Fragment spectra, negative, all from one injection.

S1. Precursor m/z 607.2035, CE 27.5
179.0561 | 7 <C6H11O6-> / 119.0350 | 9 <C4H7O4-> / 113.0245 | 9 <C5H5O3-> / 101.0245 | 9 <C4H5O3-> / 89.0245 | 24 <C3H5O3-> / 85.0295 | 5 <C4H5O2-> / 71.0138 | 18 <C3H3O2-> / 59.0138 | 100 <C2H3O2->
Interpretation: Ion formula C29H35O14-; adduct and structure open.

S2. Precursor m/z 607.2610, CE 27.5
547.2391 | 4 <C25H39O13- (loss of C2H4O2)> / 197.0456 | 4 <C9H9O5-> / 182.0221 | 6 / 179.0560 | 64 <C6H11O6-> / 161.0455 | 14 <C6H9O5-> / 143.0350 | 11 <C6H7O4-> / 131.0349 | 5 <C5H7O4-> / 119.0350 | 32 <C4H7O4-> / 113.0245 | 28 <C5H5O3-> / 101.0244 | 35 <C4H5O3-> / 95.0137 | 5 <C5H3O2-> / 89.0244 | 95 <C3H5O3-> / 87.0088 | 5 <C3H3O3-> / 85.0295 | 11 <C4H5O2-> / 72.9931 | 5 <C2HO3-> / 71.0138 | 67 <C3H3O2-> / 59.0138 | 100 <C2H3O2-> / 58.0060 | 4
Interpretation: Ion formula C27H43O15-; adduct and structure open.

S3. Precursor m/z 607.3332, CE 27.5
564.3481 | 11 / 563.3434 | 98 <C28H51O11- (loss of CO2)> / 503.3229 | 8 <C26H47O9-> / 487.3251 | 4 / 415.1441 | 5 / 397.1358 | 10 <C15H25O12-> / 385.1332 | 6 / 209.1179 | 17 <C12H17O3-> / 191.0553 | 6 / 173.0448 | 4 / 113.0247 | 9 <C5H5O3-> / 101.0244 | 12 <C4H5O3-> / 93.0346 | 5 <C6H5O-> / 89.0245 | 8 <C3H5O3-> / 87.0087 | 5 <C3H3O3-> / 85.0295 | 9 <C4H5O2-> / 75.0087 | 7 <C2H3O3-> / 73.0294 | 5 <C3H5O2-> / 71.0138 | 16 <C3H3O2-> / 61.9882 | 19 / 59.0138 | 100 <C2H3O2->
Interpretation: Ion formula C29H51O13-; adduct and structure open.

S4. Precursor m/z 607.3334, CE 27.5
563.3439 | 10 <C28H51O11- (loss of CO2)> / 521.3320 | 25 / 504.3280 | 9 / 503.3225 | 100 <C26H47O9-> / 359.2818 | 9 <C20H39O5-> / 191.0561 | 4 <C7H11O6-> / 161.0457 | 8 <C6H9O5-> / 113.0244 | 15 <C5H5O3-> / 101.0242 | 15 <C4H5O3-> / 89.0244 | 9 <C3H5O3-> / 85.0295 | 20 <C4H5O2-> / 73.0295 | 7 <C3H5O2-> / 71.0138 | 28 <C3H3O2-> / 61.9883 | 8 / 59.0138 | 89 <C2H3O2-> / 57.0345 | 5 <C3H5O->
Interpretation: Likely formula C29H52O13 ([M-H]-, ion C29H51O13-).

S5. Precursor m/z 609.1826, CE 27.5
505.3351 | 5 / 459.1502 | 18 / 441.1393 | 5 / 341.0510 | 8 / 297.0617 | 5 <C13H13O8-> / 267.1234 | 5 / 223.0613 | 6 <C11H11O5-> / 191.0198 | 10 <C6H7O7-> / 173.0093 | 9 <C6H5O6-> / 167.0349 | 14 <C8H7O4-> / 147.0299 | 10 <C5H7O5-> / 129.0194 | 20 <C5H5O4-> / 123.0450 | 6 <C7H7O2-> / 111.0089 | 7 <C5H3O3-> / 101.0245 | 4 <C4H5O3-> / 85.0295 | 100 <C4H5O2-> / 83.0139 | 4 <C4H3O2-> / 71.0138 | 7 <C3H3O2-> / 61.9883 | 14 / 59.0138 | 28 <C2H3O2-> / 57.0345 | 10 <C3H5O->
Interpretation: Ion formula C28H33O15-; adduct and structure open.

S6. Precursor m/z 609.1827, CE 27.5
537.1254 | 4 <C24H25O14- (loss of C4H8O)> / 459.1502 | 7 / 443.1922 | 8 / 441.1393 | 4 / 341.0514 | 10 <C14H13O10-> / 223.1338 | 5 <C13H19O3-> / 191.0194 | 12 <C6H7O7-> / 183.1028 | 12 <C10H15O3-> / 173.0091 | 16 <C6H5O6-> / 167.0349 | 23 <C8H7O4-> / 147.0300 | 13 <C5H7O5-> / 129.0194 | 34 <C5H5O4-> / 123.0453 | 9 <C7H7O2-> / 111.0087 | 10 <C5H3O3-> / 101.0244 | 7 <C4H5O3-> / 89.0244 | 7 <C3H5O3-> / 85.0295 | 100 <C4H5O2-> / 83.0139 | 5 <C4H3O2-> / 71.0138 | 13 <C3H3O2-> / 59.0138 | 19 <C2H3O2-> / 57.0345 | 16 <C3H5O->
Interpretation: Likely formula C28H34O15 ([M-H]-, ion C28H33O15-).

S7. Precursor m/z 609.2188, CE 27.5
505.3378 | 16 / 388.1488 | 8 / 387.1450 | 100 <C21H23O7-> / 373.1253 | 5 / 372.1212 | 67 <C20H20O7-•> / 371.1124 | 7 / 300.0289 | 7 / 206.0580 | 11 <C11H10O4-•> / 179.0352 | 9 <C9H7O4-> / 178.0272 | 15 <C9H6O4-•> / 163.0400 | 14 <C9H7O3-> / 152.0114 | 16 <C7H4O4-•> / 150.0322 | 12 <C8H6O3-•> / 138.0325 | 7 / 137.0245 | 18 <C7H5O3-> / 124.0164 | 5 / 123.0087 | 6 / 85.0296 | 6 <C4H5O2-> / 71.0139 | 5 <C3H3O2-> / 61.9882 | 5 / 59.0138 | 18 <C2H3O2->
Interpretation: Likely formula C27H34O12 ([M+CH3COO]-, ion C29H37O14-).
Chance of each structure for C27H34O12 [M+CH3COO]-: COc1ccc(C2OCC3C(c4cc(O)c(OC5OC(CO)C(O)C(O)C5O)c(OC)c4)OCC23)cc1OC (in silico): 6%; Eucommin A, COc1cc(C2OCC3C(c4cc(OC)c(OC5OC(CO)C(O)C(O)C5O)c(OC)c4)OCC23)ccc1O: 5%; none of these: 89%

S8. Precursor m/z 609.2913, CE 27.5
609.2920 | 100 <precursor> / 549.2006 | 4 / 505.3379 | 4 / 459.1510 | 7 <C20H27O12-> / 443.1918 | 11 / 387.1453 | 13 <C21H23O7-> / 341.0517 | 4 <C14H13O10-> / 267.1230 | 3 / 191.0197 | 8 <C6H7O7-> / 183.1026 | 14 <C10H15O3-> / 173.0089 | 4 <C6H5O6-> / 167.0351 | 11 <C8H7O4-> / 161.0455 | 6 <C6H9O5-> / 147.0300 | 6 <C5H7O5-> / 139.1130 | 9 <C9H15O-> / 137.0247 | 4 <C7H5O3-> / 129.0195 | 13 <C5H5O4-> / 123.0453 | 4 <C7H7O2-> / 119.0350 | 5 <C4H7O4-> / 113.0246 | 11 <C5H5O3-> / 111.0088 | 5 <C5H3O3-> / 109.0296 | 3 <C6H5O2-> / 101.0244 | 17 <C4H5O3-> / 90.9860 | 9 / 89.0245 | 11 <C3H5O3-> / 87.0089 | 4 <C3H3O3-> / 85.0295 | 65 <C4H5O2-> / 83.0139 | 4 <C4H3O2-> / 73.0296 | 7 <C3H5O2-> / 71.0138 | 28 <C3H3O2-> / 69.0346 | 6 <C4H5O-> / 61.9883 | 7 / 59.0138 | 35 <C2H3O2-> / 57.0345 | 11 <C3H5O-> / 55.0188 | 3 <C3H3O->
Interpretation: Ion formula C31H45O12-; adduct and structure open.

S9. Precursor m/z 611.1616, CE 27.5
611.1610 | 29 <precursor> / 501.1251 | 7 <C21H25O14-> / 485.1270 | 6 / 475.1461 | 28 <C20H27O13-> / 353.0876 | 8 <C16H17O9-> / 286.0439 | 5 / 285.0404 | 100 <C15H9O6-> / 243.0295 | 6 / 241.0506 | 31 <C14H9O4-> / 217.0504 | 16 <C12H9O4-> / 213.0557 | 4 <C13H9O3-> / 201.0193 | 5 / 199.0401 | 19 <C12H7O3-> / 192.0065 | 6 / 191.0562 | 53 <C7H11O6-> / 176.0125 | 4 / 175.0400 | 15 <C10H7O3-> / 167.0353 | 11 <C8H7O4-> / 166.0272 | 12 <C8H6O4-•> / 165.0196 | 4 <C8H5O4-> / 164.0117 | 8 / 161.0241 | 6 <C9H5O3-> / 149.0244 | 34 <C8H5O3-> / 137.0245 | 9 <C7H5O3-> / 125.0245 | 22 <C6H5O3-> / 109.0293 | 4 <C6H5O2-> / 101.0246 | 4 <C4H5O3-> / 85.0296 | 5 <C4H5O2-> / 59.0138 | 6 <C2H3O2->
Interpretation: Likely formula C27H32O16 ([M-H]-, ion C27H31O16-).

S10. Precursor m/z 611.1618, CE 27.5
611.1616 | 27 <precursor> / 501.1255 | 6 <C21H25O14-> / 485.1293 | 6 / 475.1458 | 29 <C20H27O13-> / 286.0447 | 6 / 285.0404 | 100 <C15H9O6-> / 243.0299 | 6 <C13H7O5-> / 241.0506 | 36 <C14H9O4-> / 217.0504 | 14 <C12H9O4-> / 201.0193 | 4 / 199.0400 | 17 <C12H7O3-> / 192.0066 | 7 / 175.0399 | 15 <C10H7O3-> / 167.0350 | 9 <C8H7O4-> / 166.0271 | 11 <C8H6O4-•> / 165.0193 | 4 <C8H5O4-> / 164.0115 | 7 / 161.0243 | 4 <C9H5O3-> / 149.0244 | 31 <C8H5O3-> / 137.0244 | 9 <C7H5O3-> / 125.0245 | 18 <C6H5O3-> / 59.0139 | 5 <C2H3O2->
Interpretation: Likely formula C27H32O16 ([M-H]-, ion C27H31O16-).

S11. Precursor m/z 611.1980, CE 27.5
289.0718 | 11 <C15H13O6-> / 277.1290 | 12 / 235.1186 | 23 <C10H19O6-> / 113.0245 | 5 <C5H5O3-> / 101.0244 | 10 <C4H5O3-> / 85.0295 | 5 <C4H5O2-> / 71.0138 | 8 <C3H3O2-> / 59.0138 | 100 <C2H3O2->
Interpretation: Tentative composition C28H35O15-.

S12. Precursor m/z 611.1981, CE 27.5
450.1476 | 8 / 449.1453 | 100 <C22H25O10-> / 255.0513 | 6 <C11H11O7-> / 209.0454 | 16 <C10H9O5-> / 195.0304 | 6 <C9H7O5-> / 167.0349 | 49 <C8H7O4-> / 153.0192 | 5 <C7H5O4-> / 152.0118 | 4 / 149.0241 | 5 <C8H5O3-> / 123.0452 | 18 <C7H7O2-> / 121.0295 | 7 <C7H5O2-> / 119.0505 | 4 <C8H7O-> / 71.0139 | 6 <C3H3O2-> / 59.0138 | 11 <C2H3O2->
Interpretation: Likely formula C28H36O15 ([M-H]-, ion C28H35O15-).
Chance of each structure for C28H36O15 [M-H]-: COc1cc(C(=O)OCC2OC(OCCc3ccc(OC4OC(CO)C(O)C(O)C4O)cc3)C(O)C(O)C2O)ccc1O (in silico): 12%; COc1cc(C(=O)OCC2OC(OCCc3ccc(O)cc3)C(O)C(O)C2O)ccc1OC1OC(CO)C(O)C(O)C1O (in silico): 10%; none of these: 78%

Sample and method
Organism listed for the study: Zanthoxylum armatum
Acquired on: Q Exactive
Project: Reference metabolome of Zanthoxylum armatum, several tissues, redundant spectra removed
